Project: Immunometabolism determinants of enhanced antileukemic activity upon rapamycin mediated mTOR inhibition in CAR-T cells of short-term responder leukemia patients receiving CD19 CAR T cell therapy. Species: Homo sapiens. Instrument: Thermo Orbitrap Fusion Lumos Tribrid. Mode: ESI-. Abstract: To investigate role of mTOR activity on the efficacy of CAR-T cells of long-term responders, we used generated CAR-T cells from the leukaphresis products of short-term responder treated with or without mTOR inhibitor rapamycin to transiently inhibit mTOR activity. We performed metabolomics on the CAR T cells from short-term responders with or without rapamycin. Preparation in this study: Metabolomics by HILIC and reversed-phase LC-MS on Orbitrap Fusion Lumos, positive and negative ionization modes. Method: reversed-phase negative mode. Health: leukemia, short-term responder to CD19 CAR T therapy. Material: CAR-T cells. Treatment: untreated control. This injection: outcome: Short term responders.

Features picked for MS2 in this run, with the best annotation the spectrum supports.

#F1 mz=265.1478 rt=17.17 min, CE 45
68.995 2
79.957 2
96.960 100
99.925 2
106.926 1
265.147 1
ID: Dodecyl sulfate, CCCCCCCCCCCCOS(=O)(=O)O or a close isomer (C12H26O4S, [M-H]-). Class: Organic sulfuric acids and derivatives.
Chance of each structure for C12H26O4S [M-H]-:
- Dodecyl sulfate, CCCCCCCCCCCCOS(=O)(=O)O (0.91)
- other (0.09)
Peak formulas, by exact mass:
- 265.147 = precursor
- 96.960 = HO4S-

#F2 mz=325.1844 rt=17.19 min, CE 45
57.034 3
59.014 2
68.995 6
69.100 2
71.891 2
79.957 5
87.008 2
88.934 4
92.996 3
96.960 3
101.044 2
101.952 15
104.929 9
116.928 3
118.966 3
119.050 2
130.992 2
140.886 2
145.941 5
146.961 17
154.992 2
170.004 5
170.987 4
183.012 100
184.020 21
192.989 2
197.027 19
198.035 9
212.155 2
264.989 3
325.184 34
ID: Ion C18H29O3S-, likely [M-H]- of C18H30O3S; structure open. Class: Benzene and substituted derivatives.
Chance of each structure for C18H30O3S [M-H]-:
- 4-dodecan-2-ylbenzenesulfonic acid, CCCCCCCCCCC(C)c1ccc(S(=O)(=O)O)cc1 (0.30)
- 4-dodecan-3-ylbenzenesulfonic acid, CCCCCCCCCC(CC)c1ccc(S(=O)(=O)O)cc1 (0.10)
- Dodecylbenzenesulfonic acid, CCCCCCCCCCCCc1ccc(S(=O)(=O)O)cc1 (0.03)
- other (0.57)
Peak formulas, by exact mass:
- 325.184 = precursor
- 197.027 = C9H9O3S-
- 184.020 = C8H8O3S-•
- 183.012 = C8H7O3S-

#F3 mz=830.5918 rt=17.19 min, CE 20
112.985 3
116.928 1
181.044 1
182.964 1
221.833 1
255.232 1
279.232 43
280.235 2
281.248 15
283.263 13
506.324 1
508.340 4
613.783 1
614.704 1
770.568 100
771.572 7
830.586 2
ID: Ion C45H85NO10P-, likely [M+HCOO]- of C44H84NO8P; structure open. Class: Glycerophospholipids.
Peak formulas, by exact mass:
- 830.586 = precursor
- 770.568 = C43H81NO8P- loss of C2H4O2
- 283.263 = C18H35O2-
- 281.248 = C18H33O2-
- 279.232 = C18H31O2-

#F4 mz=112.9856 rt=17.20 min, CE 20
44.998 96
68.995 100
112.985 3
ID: Composition C2F3O2-; not identified further. Class: Carboxylic acids and derivatives. Possibly formed in the source.
Peak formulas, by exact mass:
- 112.985 = precursor
- 68.995 = CF3- loss of CO2

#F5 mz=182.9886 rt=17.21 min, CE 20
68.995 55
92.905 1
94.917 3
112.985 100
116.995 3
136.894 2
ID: Composition C3HF6O2-; not identified further. Class: Organooxygen compounds.
Peak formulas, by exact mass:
- 112.985 = C2F3O2- loss of CHF3
- 68.995 = CF3-

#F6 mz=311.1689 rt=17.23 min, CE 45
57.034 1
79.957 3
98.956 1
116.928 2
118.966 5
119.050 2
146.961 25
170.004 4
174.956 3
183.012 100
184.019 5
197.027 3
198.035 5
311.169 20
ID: Ion C17H27O3S-, likely [M-H]- of C17H28O3S; structure open. Class: Benzene and substituted derivatives.
Chance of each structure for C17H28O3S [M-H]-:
- 4-undecan-3-ylbenzenesulfonic acid, CCCCCCCCC(CC)c1ccc(S(=O)(=O)O)cc1 (0.12)
- 4-undecan-6-ylbenzenesulfonic acid, CCCCCC(CCCCC)c1ccc(S(=O)(=O)O)cc1 (0.11)
- 4-undecan-2-ylbenzenesulfonic acid, CCCCCCCCCC(C)c1ccc(S(=O)(=O)O)cc1 (0.06)
- C11-LAS, CCCCCCC(CCCC)c1ccc(S(=O)(=O)O)cc1 (0.05)
- other (0.66)
Peak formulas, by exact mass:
- 311.169 = precursor
- 183.012 = C8H7O3S-

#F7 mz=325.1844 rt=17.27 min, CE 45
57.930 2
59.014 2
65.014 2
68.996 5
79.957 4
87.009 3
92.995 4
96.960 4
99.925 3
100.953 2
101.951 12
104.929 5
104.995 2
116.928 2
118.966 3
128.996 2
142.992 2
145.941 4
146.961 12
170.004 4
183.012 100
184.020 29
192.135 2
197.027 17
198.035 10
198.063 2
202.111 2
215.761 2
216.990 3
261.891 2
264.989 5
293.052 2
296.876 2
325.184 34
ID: Ion C18H29O3S-, likely [M-H]- of C18H30O3S; structure open. Class: Benzene and substituted derivatives.
Chance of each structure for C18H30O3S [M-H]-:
- 4-dodecan-2-ylbenzenesulfonic acid, CCCCCCCCCCC(C)c1ccc(S(=O)(=O)O)cc1 (0.30)
- 4-dodecan-3-ylbenzenesulfonic acid, CCCCCCCCCC(CC)c1ccc(S(=O)(=O)O)cc1 (0.10)
- Dodecylbenzenesulfonic acid, CCCCCCCCCCCCc1ccc(S(=O)(=O)O)cc1 (0.03)
- other (0.57)
Peak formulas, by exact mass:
- 325.184 = precursor
- 198.035 = C9H10O3S-•
- 197.027 = C9H9O3S-
- 184.020 = C8H8O3S-•
- 183.012 = C8H7O3S-

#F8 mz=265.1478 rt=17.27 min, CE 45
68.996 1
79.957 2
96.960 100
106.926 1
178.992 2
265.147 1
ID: Dodecyl sulfate, CCCCCCCCCCCCOS(=O)(=O)O or a close isomer (C12H26O4S, [M-H]-). Class: Organic sulfuric acids and derivatives.
Chance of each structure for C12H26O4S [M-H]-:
- Dodecyl sulfate, CCCCCCCCCCCCOS(=O)(=O)O (0.91)
- other (0.09)
Peak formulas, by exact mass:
- 265.147 = precursor
- 96.960 = HO4S-

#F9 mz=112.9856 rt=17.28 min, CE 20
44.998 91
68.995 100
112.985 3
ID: Composition C2F3O2-; not identified further. Class: Carboxylic acids and derivatives. Possibly formed in the source.
Peak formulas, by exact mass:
- 112.985 = precursor
- 68.995 = CF3- loss of CO2

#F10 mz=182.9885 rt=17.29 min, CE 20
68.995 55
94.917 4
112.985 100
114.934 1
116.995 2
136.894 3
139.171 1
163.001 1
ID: Composition C3HF6O2-; not identified further. Class: Organooxygen compounds.
Peak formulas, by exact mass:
- 112.985 = C2F3O2- loss of CHF3
- 68.995 = CF3-

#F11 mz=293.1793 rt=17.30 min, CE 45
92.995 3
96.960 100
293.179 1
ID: Ion C14H29O4S-, likely [M-H]- of C14H30O4S; structure open. Class: Organic sulfuric acids and derivatives.
Chance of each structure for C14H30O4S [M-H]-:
- sodium-tetradecyl-sulfate, CCCCC(CC)CCC(CC(C)C)OS(=O)(=O)O (0.49)
- Myristyl sulfate, CCCCCCCCCCCCCCOS(=O)(=O)O (0.09)
- tetradecan-2-yl hydrogen sulfate, CCCCCCCCCCCCC(C)OS(=O)(=O)O (0.03)
- other (0.39)
Peak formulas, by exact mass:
- 293.179 = precursor
- 96.960 = HO4S-

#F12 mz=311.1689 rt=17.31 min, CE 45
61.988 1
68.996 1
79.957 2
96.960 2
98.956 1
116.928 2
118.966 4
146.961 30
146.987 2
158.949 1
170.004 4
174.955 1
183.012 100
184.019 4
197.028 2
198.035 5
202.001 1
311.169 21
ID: Ion C17H27O3S-, likely [M-H]- of C17H28O3S; structure open.
Chance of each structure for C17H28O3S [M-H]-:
- 4-undecan-3-ylbenzenesulfonic acid, CCCCCCCCC(CC)c1ccc(S(=O)(=O)O)cc1 (0.12)
- 4-undecan-6-ylbenzenesulfonic acid, CCCCCC(CCCCC)c1ccc(S(=O)(=O)O)cc1 (0.11)
- 4-undecan-2-ylbenzenesulfonic acid, CCCCCCCCCC(C)c1ccc(S(=O)(=O)O)cc1 (0.06)
- C11-LAS, CCCCCCC(CCCC)c1ccc(S(=O)(=O)O)cc1 (0.05)
- other (0.66)
Peak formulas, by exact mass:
- 311.169 = precursor
- 183.012 = C8H7O3S-
